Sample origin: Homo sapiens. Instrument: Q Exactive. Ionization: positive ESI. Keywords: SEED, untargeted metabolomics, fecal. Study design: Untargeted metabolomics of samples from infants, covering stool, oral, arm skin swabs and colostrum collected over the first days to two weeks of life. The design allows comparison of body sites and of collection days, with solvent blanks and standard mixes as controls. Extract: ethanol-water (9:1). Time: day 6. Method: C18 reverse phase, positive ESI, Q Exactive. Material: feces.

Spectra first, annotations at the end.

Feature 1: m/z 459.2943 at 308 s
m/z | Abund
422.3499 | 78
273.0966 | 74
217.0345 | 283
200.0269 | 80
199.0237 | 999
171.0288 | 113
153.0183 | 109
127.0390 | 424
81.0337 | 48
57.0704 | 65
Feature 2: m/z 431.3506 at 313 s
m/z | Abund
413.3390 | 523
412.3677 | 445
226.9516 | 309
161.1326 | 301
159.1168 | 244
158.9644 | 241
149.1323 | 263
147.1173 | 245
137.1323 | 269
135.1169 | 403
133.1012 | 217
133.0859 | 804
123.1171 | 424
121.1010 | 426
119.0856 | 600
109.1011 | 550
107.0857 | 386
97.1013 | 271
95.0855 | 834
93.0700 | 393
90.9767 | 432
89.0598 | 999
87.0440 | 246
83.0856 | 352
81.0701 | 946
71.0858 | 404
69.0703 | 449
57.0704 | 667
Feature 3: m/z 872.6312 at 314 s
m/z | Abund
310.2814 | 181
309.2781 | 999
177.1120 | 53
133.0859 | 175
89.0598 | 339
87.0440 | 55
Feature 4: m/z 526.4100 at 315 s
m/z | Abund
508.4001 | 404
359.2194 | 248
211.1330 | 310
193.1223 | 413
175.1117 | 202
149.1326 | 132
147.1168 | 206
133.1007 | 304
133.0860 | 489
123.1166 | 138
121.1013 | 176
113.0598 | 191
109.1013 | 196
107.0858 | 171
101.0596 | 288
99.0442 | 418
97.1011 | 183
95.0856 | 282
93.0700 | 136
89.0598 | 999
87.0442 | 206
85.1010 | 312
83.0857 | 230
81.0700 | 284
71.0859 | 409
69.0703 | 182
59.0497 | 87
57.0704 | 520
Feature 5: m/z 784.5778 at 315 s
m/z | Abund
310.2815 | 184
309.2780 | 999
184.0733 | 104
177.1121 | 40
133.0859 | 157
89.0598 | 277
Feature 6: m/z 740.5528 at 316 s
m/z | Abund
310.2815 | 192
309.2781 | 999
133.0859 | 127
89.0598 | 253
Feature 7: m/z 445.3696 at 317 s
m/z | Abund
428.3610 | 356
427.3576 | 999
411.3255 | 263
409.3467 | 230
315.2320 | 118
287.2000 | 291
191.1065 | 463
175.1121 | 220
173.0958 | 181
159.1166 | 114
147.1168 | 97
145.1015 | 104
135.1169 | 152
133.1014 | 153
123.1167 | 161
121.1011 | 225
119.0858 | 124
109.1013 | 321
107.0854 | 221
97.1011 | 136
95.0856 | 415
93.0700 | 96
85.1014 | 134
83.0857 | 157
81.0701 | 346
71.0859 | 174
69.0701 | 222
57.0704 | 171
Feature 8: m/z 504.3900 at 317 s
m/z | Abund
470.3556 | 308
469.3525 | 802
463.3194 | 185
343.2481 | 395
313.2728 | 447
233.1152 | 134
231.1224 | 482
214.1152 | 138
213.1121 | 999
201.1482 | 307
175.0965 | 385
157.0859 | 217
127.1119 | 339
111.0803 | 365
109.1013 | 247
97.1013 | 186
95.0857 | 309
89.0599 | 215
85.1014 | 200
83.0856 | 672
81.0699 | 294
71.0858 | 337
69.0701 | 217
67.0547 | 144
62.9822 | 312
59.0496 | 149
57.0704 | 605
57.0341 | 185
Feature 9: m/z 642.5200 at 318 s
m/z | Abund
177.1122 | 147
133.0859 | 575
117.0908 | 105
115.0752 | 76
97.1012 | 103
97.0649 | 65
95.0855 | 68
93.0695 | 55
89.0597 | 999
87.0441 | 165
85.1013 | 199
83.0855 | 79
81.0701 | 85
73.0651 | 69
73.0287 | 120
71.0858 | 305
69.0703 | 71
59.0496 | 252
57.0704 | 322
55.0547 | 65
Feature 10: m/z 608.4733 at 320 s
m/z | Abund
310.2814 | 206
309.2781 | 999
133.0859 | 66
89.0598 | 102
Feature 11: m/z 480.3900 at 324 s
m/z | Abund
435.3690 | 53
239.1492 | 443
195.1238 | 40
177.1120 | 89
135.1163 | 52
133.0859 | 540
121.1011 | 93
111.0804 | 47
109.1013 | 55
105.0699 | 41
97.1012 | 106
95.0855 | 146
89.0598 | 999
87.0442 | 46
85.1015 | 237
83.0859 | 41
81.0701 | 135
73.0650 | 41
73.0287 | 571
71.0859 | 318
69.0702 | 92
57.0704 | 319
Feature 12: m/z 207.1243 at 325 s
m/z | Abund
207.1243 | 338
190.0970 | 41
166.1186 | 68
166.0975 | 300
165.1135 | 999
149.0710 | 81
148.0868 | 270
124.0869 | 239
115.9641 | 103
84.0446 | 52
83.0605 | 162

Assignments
1 (459.2943): Likely formula C24H42O8 ([M+H]+, ion C24H43O8+).
Peak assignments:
273.0966 C12H17O7+
217.0345 C8H9O7+
199.0237 C8H7O6+
171.0288 C7H7O5+
153.0183 C7H5O4+
127.0390 C6H7O3+
81.0337 C5H5O+
57.0704 C4H9+
Chance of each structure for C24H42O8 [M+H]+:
tetrabutyl butane-1,2,3,4-tetracarboxylate, CCCCOC(=O)CC(C(=O)OCCCC)C(CC(=O)OCCCC)C(=O)OCCCC, p=0.37
tetrakis(2-methylpropyl) butane-1,2,3,4-tetracarboxylate, CC(C)COC(=O)CC(C(=O)OCC(C)C)C(CC(=O)OCC(C)C)C(=O)OCC(C)C, p=0.13
tetrabutan-2-yl butane-1,2,3,4-tetracarboxylate, CCC(C)OC(=O)CC(C(=O)OC(C)CC)C(CC(=O)OC(C)CC)C(=O)OC(C)CC, p=0.04
tetratert-butyl butane-1,2,3,4-tetracarboxylate, CC(C)(C)OC(=O)CC(C(=O)OC(C)(C)C)C(CC(=O)OC(C)(C)C)C(=O)OC(C)(C)C, p=0.03
not listed, p=0.43
2 (431.3506): Likely formula C28H46O3 ([M+H]+, ion C28H47O3+).
Peak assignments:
413.3390 C28H45O2+ (H2O lost)
161.1326 C12H17+
159.1168 C12H15+
149.1323 C11H17+
147.1173 C11H15+
137.1323 C10H17+
135.1169 C10H15+
133.1012 C10H13+
123.1171 C9H15+
121.1010 C9H13+
119.0856 C9H11+
109.1011 C8H13+
107.0857 C8H11+
97.1013 C7H13+
95.0855 C7H11+
93.0700 C7H9+
87.0440 C4H7O2+
83.0856 C6H11+
81.0701 C6H9+
71.0858 C5H11+
69.0703 C5H9+
57.0704 C4H9+
3 (872.6312): Likely formula C44H86O15 ([M+NH4]+, ion C44H90NO15+).
Peak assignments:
309.2781 C20H37O2+
177.1120 C8H17O4+
133.0859 C6H13O3+
89.0598 C4H9O2+
87.0440 C4H7O2+
Chance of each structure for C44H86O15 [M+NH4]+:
CCCCCCCCC=CCCCCCCCC(=O)OCCOCCOCCOCCOCCOCCOCCOCCOCCOCCOCCOCCOCCO (in silico), p=0.20
not listed, p=0.80
4 (526.4100): Composition C30H56NO6+; not identified further.
Peak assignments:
508.4001 C30H54NO5+ (H2O lost)
211.1330 C12H19O3+
193.1223 C12H17O2+
175.1117 C12H15O+
149.1326 C11H17+
147.1168 C11H15+
133.1007 C10H13+
123.1166 C9H15+
121.1013 C9H13+
113.0598 C6H9O2+
109.1013 C8H13+
107.0858 C8H11+
101.0596 C5H9O2+
99.0442 C5H7O2+
97.1011 C7H13+
95.0856 C7H11+
93.0700 C7H9+
87.0442 C4H7O2+
85.1010 C6H13+
83.0857 C6H11+
81.0700 C6H9+
71.0859 C5H11+
69.0703 C5H9+
59.0497 C3H7O+
57.0704 C4H9+
5 (784.5778): Likely formula C40H78O13 ([M+NH4]+, ion C40H82NO13+).
Peak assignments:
309.2780 C20H37O2+
184.0733 C9H12O4+•
177.1121 C8H17O4+
133.0859 C6H13O3+
89.0598 C4H9O2+
Chance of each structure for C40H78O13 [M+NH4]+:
CCCCCCCCC=CCCCCCCCC(=O)OCCOCCOCCOCCOCCOCCOCCOCCOCCOCCOCCO (in silico), p=0.20
not listed, p=0.80
6 (740.5528): Likely formula C38H74O12 ([M+NH4]+, ion C38H78NO12+). Class: Fatty Acyls.
Peak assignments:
309.2781 C20H37O2+
133.0859 C6H13O3+
89.0598 C4H9O2+
Chance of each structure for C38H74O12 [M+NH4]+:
CCCCCCCCC=CCCCCCCCC(=O)OCCOCCOCCOCCOCCOCCOCCOCCOCCOCCO (in silico), p=0.22
not listed, p=0.78
7 (445.3696): Likely formula C29H48O3 ([M+H]+, ion C29H49O3+). Class: Steroids and steroid derivatives.
Peak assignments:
427.3576 C29H47O2+ (H2O lost)
411.3255 C28H43O2+ (CH6O lost)
409.3467 C29H45O+ (2 H2O lost)
315.2320 C21H31O2+
287.2000 C19H27O2+
191.1065 C12H15O2+
175.1121 C12H15O+
173.0958 C12H13O+
159.1166 C12H15+
147.1168 C11H15+
145.1015 C11H13+
135.1169 C10H15+
133.1014 C10H13+
123.1167 C9H15+
121.1011 C9H13+
119.0858 C9H11+
109.1013 C8H13+
107.0854 C8H11+
97.1011 C7H13+
95.0856 C7H11+
93.0700 C7H9+
85.1014 C6H13+
83.0857 C6H11+
81.0701 C6H9+
71.0859 C5H11+
69.0701 C5H9+
57.0704 C4H9+
8 (504.3900): Likely formula C27H50O7 ([M+NH4]+, ion C27H54NO7+). Class: Glycerolipids.
Peak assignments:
469.3525 C27H49O6+ (H2O + NH3 lost)
343.2481 C19H35O5+
313.2728 C19H37O3+
231.1224 C11H19O5+
213.1121 C11H17O4+
201.1482 C11H21O3+
175.0965 C8H15O4+
157.0859 C8H13O3+
127.1119 C8H15O+
111.0803 C7H11O+
109.1013 C8H13+
97.1013 C7H13+
95.0857 C7H11+
85.1014 C6H13+
83.0856 C6H11+
81.0699 C6H9+
71.0858 C5H11+
69.0701 C5H9+
67.0547 C5H7+
59.0496 C3H7O+
57.0704 C4H9+
57.0341 C3H5O+
9 (642.5200): Likely formula C33H68O10 ([M+NH4]+, ion C33H72NO10+). Class: Organooxygen compounds.
Peak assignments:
177.1122 C8H17O4+
133.0859 C6H13O3+
117.0908 C6H13O2+
115.0752 C6H11O2+
97.1012 C7H13+
97.0649 C6H9O+
95.0855 C7H11+
93.0695 C7H9+
89.0597 C4H9O2+
87.0441 C4H7O2+
85.1013 C6H13+
83.0855 C6H11+
81.0701 C6H9+
73.0651 C4H9O+
73.0287 C3H5O2+
71.0858 C5H11+
69.0703 C5H9+
59.0496 C3H7O+
57.0704 C4H9+
55.0547 C4H7+
Chance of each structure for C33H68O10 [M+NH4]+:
CCCCCCCCCCCCCCCOCCOCCOCCOCCOCCOCCOCCOCCOCCO, p=0.30
not listed, p=0.70
10 (608.4733): Likely formula C32H62O9 ([M+NH4]+, ion C32H66NO9+). Class: Fatty Acyls.
Peak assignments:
309.2781 C20H37O2+
Chance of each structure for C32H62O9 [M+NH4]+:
CCCCCCCCC=CCCCCCCCC(=O)OCCOCCOCCOCCOCCOCCOCCO (in silico), p=0.17
not listed, p=0.83
11 (480.3900): Likely formula C25H50O7 ([M+NH4]+, ion C25H54NO7+). Class: Carboxylic acids and derivatives.
Peak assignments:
435.3690 C24H51O6+ (CH3NO lost)
239.1492 C10H23O6+
195.1238 C8H19O5+
135.1163 C10H15+
121.1011 C9H13+
111.0804 C7H11O+
109.1013 C8H13+
105.0699 C8H9+
97.1012 C7H13+
95.0855 C7H11+
87.0442 C4H7O2+
85.1015 C6H13+
83.0859 C6H11+
81.0701 C6H9+
73.0650 C4H9O+
73.0287 C3H5O2+
71.0859 C5H11+
69.0702 C5H9+
57.0704 C4H9+
Chance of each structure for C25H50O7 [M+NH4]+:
CCCCCCCCCCCCCCOCCOCCOCCOCCOCCOC=O (in silico), p=0.11
CCCCCCCCCCCCCOCCOCCOCCOCCOCCOC(C)=O, p=0.05
not listed, p=0.84
12 (207.1243): Composition C10H15N4O+; not identified further.
Peak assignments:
207.1243 C10H15N4O+ (precursor)
190.0970 C10H12N3O+ (NH3 lost)
166.0975 C8H12N3O+ (C2H3N lost)
165.1135 C8H13N4+ (C2H2O lost)
149.0710 C8H9N2O+ (C2H6N2 lost)
148.0868 C8H10N3+ (C2H5NO lost)
124.0869 C6H10N3+ (C4H5NO lost)
84.0446 C4H6NO+
83.0605 C4H7N2+
